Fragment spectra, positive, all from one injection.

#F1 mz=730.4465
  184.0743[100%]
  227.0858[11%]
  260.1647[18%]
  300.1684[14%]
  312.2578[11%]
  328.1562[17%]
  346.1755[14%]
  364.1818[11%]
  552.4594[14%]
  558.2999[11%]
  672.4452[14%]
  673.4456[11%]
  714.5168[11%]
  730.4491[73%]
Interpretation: Formula only (level 4): ion C41H65NO8P+; adduct uncertain. Observed at 611 s.
Peaks:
730.4491 = C41H65NO8P+ (precursor)
558.2999 = C31H45NO6P+
328.1562 = C19H22NO4+
260.1647 = C16H22NO2+
227.0858 = C18H11+

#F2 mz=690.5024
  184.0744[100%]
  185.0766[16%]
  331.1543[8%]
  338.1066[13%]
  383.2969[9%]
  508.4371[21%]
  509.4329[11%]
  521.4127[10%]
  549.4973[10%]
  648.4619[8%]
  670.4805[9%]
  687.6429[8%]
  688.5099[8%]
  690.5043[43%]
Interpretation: [M+H]+ of PC 29:1, C37H72NO8P (rule-based lipid annotation). Observed at 581 s.
Peaks:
690.5043 = C37H73NO8P+ (precursor)
648.4619 = C34H67NO8P+ (C3H6 lost)
549.4973 = C32H70O4P+
508.4371 = C31H58NO4+

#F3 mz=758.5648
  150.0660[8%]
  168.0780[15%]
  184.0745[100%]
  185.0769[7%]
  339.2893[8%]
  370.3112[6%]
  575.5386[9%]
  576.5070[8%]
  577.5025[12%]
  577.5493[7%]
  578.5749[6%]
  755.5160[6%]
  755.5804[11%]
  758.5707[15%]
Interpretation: phosphatidylcholine; PC 34:2; C42H80NO8P; [M+H]+. Sum composition; the individual chains are not resolved. Observed at 590 s.
Peaks:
758.5707 = C42H81NO8P+ (precursor)
575.5386 = C38H71O3+
370.3112 = C25H40NO+
339.2893 = C21H39O3+
168.0780 = C5H15NO3P+

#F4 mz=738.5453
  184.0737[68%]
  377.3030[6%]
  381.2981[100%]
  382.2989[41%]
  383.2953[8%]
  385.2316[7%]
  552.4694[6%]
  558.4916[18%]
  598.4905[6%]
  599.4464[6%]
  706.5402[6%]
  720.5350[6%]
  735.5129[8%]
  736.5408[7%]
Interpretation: ether phosphatidylcholine; PC O-34:5; C42H76NO7P; [M+H]+. Observed at 593 s.
Peaks:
720.5350 = C42H75NO6P+ (H2O lost)
599.4464 = C34H64O6P+
558.4916 = C36H64NO3+
381.2981 = C23H41O4+
377.3030 = C24H41O3+

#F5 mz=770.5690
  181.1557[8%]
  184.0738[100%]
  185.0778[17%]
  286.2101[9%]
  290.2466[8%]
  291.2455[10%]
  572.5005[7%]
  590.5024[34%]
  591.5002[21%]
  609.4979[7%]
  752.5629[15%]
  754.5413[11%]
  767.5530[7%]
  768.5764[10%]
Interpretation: Ion formula C43H81NO8P+; adduct and structure open. Class: Glycerophospholipids. Observed at 584 s.
Peaks:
754.5413 = C42H77NO8P+ (CH4 lost)
752.5629 = C43H79NO7P+ (H2O lost)
591.5002 = C37H67O5+
290.2466 = C19H32NO+

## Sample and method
Sample origin: Tunicata
Mass spectrometer: Bruker Maxis qTOF
Preparation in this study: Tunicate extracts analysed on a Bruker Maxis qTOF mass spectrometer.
Setting: South Africa marine collection
Method: Bruker Maxis qTOF
Material: tunicate extract
Title: South African Tunicate Collection
Tags: Tunicates
